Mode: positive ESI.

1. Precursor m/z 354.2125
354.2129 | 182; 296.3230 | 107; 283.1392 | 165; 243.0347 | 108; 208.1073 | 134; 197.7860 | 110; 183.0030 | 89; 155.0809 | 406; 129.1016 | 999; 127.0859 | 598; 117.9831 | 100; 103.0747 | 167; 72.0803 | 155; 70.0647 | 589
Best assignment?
Likely formula C16H27N5O4 ([M+H]+, ion C16H28N5O4+). It comes off at 8.5 min. CE 35.
Peaks: 70.0647 C4H8N+ | 72.0803 C4H10N+ | 103.0747 C5H11O2+ | 127.0859 C6H11N2O+ | 129.1016 C6H13N2O+ | 155.0809 C7H11N2O2+ | 208.1073 C10H14N3O2+ | 283.1392 C12H19N4O4+ | 354.2129 C16H28N5O4+ precursor
Chance of each structure for C16H27N5O4 [M+H]+: CC(NC(=O)C1CCCN1C(=O)CN)C(=O)NCC(=O)N1CCCC1 (in silico): 9% | CNC(=O)C1CCCN1C(=O)C(C)NC(=O)C1CCCN1C(=O)CN (in silico): 3% | not listed: 88%

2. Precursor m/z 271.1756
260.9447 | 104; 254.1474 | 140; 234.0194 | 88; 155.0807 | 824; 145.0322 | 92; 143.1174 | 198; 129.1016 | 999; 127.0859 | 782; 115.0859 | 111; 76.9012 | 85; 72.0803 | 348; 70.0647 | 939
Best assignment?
Likely formula C12H22N4O3 ([M+H]+, ion C12H23N4O3+). It comes off at 8.5 min. CE 35.
Peaks: 70.0647 C4H8N+ | 72.0803 C4H10N+ | 115.0859 C5H11N2O+ | 127.0859 C6H11N2O+ | 129.1016 C6H13N2O+ | 143.1174 C7H15N2O+ | 155.0807 C7H11N2O2+
Chance of each structure for C12H22N4O3 [M+H]+: CC(C)C(NC(=O)CNC(=O)C1CCCN1)C(N)=O (in silico): 9% | CC(C)C(NC(=O)C1CCCN1C(=O)CN)C(N)=O (in silico): 6% | not listed: 85%

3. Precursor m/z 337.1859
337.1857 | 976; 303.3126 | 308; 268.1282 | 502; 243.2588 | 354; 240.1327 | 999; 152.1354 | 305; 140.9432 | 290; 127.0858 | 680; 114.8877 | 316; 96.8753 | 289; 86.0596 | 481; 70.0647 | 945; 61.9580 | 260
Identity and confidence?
Likely formula C16H24N4O4 ([M+H]+, ion C16H25N4O4+). Class: Carboxylic acids and derivatives. It comes off at 8.5 min. CE 35.
Peaks: 70.0647 C4H8N+ | 86.0596 C4H8NO+ | 127.0858 C6H11N2O+ | 240.1327 C11H18N3O3+ | 268.1282 C12H18N3O4+ | 337.1857 C16H25N4O4+ precursor

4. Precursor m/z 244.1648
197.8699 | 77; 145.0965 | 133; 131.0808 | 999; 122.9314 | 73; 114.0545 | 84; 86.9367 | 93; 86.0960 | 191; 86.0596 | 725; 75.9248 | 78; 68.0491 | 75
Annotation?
Likely formula C11H21N3O3 ([M+H]+, ion C11H22N3O3+). Class: Carboxylic acids and derivatives. It comes off at 8.5 min. CE 35.
Peaks: 68.0491 C4H6N+ | 86.0596 C4H8NO+ | 86.0960 C5H12N+ | 114.0545 C5H8NO2+ | 131.0808 C5H11N2O2+ | 145.0965 C6H13N2O2+
Chance of each structure for C11H21N3O3 [M+H]+: CCC(C)C(N)C(=O)N1CC(O)CC1C(N)=O: 7% | CC(C)CC(N)C(=O)N1CC(O)CC1C(N)=O (in silico): 3% | not listed: 90%

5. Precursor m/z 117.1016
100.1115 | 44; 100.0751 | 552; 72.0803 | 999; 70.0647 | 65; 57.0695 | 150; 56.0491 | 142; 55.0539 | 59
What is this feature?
Composition C5H13N2O+; not identified further. It comes off at 8.7 min. CE 35.
Peaks: 55.0539 C4H7+ | 56.0491 C3H6N+ | 57.0695 C4H9+ | 70.0647 C4H8N+ | 72.0803 C4H10N+ | 100.0751 C5H10NO+
Chance of each structure for C5H12N2O [M+H]+: N-(4-aminobutyl)formamide, NCCCCNC=O (in silico): 13% | not listed: 87%

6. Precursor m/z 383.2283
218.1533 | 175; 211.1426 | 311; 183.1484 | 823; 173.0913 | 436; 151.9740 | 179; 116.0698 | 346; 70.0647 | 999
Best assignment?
Likely formula C18H30N4O5 ([M+H]+, ion C18H31N4O5+). Class: Polypeptides. It comes off at 8.7 min. CE 35.
Peaks: 70.0647 C4H8N+ | 116.0698 C5H10NO2+ | 173.0913 C7H13N2O3+ | 183.1484 C10H19N2O+ | 211.1426 C11H19N2O2+ | 218.1533 C14H20NO+
Chance of each structure for C18H30N4O5 [M+H]+: CCC(C)C(NC(=O)C1CCCN1)C(=O)NCC(=O)N1CCCC1C(=O)O (in silico): 7% | CC(C)CC(NC(=O)C1CCCN1)C(=O)NCC(=O)N1CCCC1C(=O)O (in silico): 6% | not listed: 87%

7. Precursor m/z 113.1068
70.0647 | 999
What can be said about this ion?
Likely formula C6H12N2 ([M+H]+, ion C6H13N2+). It comes off at 8.8 min. CE 35.
Peaks: 70.0647 C4H8N+
Chance of each structure for C6H12N2 [M+H]+: 2,4,5-trimethyl-2,3-dihydro-1H-imidazole, CC1=C(C)NC(C)N1: 17% | 5,6-dimethyl-1,2,3,6-tetrahydropyrazine, CC1=NCCNC1C: 3% | not listed: 80%

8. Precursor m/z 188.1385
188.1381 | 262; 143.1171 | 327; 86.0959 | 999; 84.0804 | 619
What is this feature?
Likely formula C8H17N3O2 ([M+H]+, ion C8H18N3O2+). Class: Carboxylic acids and derivatives. It comes off at 8.8 min. CE 35.
Peaks: 84.0804 C5H10N+ | 86.0959 C5H12N+ | 143.1171 C7H15N2O+ | 188.1381 C8H18N3O2+ precursor

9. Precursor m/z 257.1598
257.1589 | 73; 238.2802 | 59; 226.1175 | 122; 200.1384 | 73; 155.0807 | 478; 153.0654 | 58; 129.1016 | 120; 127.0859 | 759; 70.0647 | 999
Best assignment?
Likely formula C11H20N4O3 ([M+H]+, ion C11H21N4O3+). It comes off at 8.8 min. CE 35.
Peaks: 70.0647 C4H8N+ | 127.0859 C6H11N2O+ | 129.1016 C6H13N2O+ | 153.0654 C7H9N2O2+ | 155.0807 C7H11N2O2+ | 200.1384 C9H18N3O2+ | 226.1175 C10H16N3O3+ | 257.1589 C11H21N4O3+ precursor
Chance of each structure for C11H20N4O3 [M+H]+: CNC(=O)C(C)NC(=O)C1CCCN1C(=O)CN (in silico): 10% | not listed: 90%

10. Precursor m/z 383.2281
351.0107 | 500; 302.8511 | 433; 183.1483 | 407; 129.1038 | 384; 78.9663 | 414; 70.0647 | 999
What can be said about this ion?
Unknown. It comes off at 8.8 min. CE 35.

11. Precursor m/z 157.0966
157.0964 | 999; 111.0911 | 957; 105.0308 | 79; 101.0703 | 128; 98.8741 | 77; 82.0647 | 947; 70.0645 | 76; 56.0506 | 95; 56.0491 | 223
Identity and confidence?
Composition C7H13N2O2+; not identified further. Class: Carboxylic acids and derivatives. Possibly formed in the source. It comes off at 8.9 min. CE 35.
Peaks: 56.0491 C3H6N+ | 70.0645 C4H8N+ | 82.0647 C5H8N+ | 101.0703 C4H9N2O+ | 111.0911 C6H11N2+ | 157.0964 C7H13N2O2+ precursor

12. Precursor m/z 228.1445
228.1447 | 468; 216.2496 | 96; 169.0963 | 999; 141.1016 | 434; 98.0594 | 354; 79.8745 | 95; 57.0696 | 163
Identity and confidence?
Likely formula C9H17N5O2 ([M+H]+, ion C9H18N5O2+). It comes off at 8.9 min. CE 35.
Peaks: 57.0696 C4H9+ | 98.0594 C5H8NO+ | 141.1016 C7H13N2O+ | 169.0963 C8H13N2O2+ | 228.1447 C9H18N5O2+ precursor
Chance of each structure for C9H17N5O2 [M+H]+: CC1NC(=O)C(CCCNC(=N)N)NC1=O (in silico): 15% | not listed: 85%

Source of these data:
Organism or sample type: Homo sapiens
MS platform: Obitrap ID-X Tribrid
Clinical group: deceased body donor
Method: HILIC, positive ESI, metabolomics
Decomposition stage: Fresh
Material: tibial bone
Time: 2-10 days (fresh, pre-placement)
Project: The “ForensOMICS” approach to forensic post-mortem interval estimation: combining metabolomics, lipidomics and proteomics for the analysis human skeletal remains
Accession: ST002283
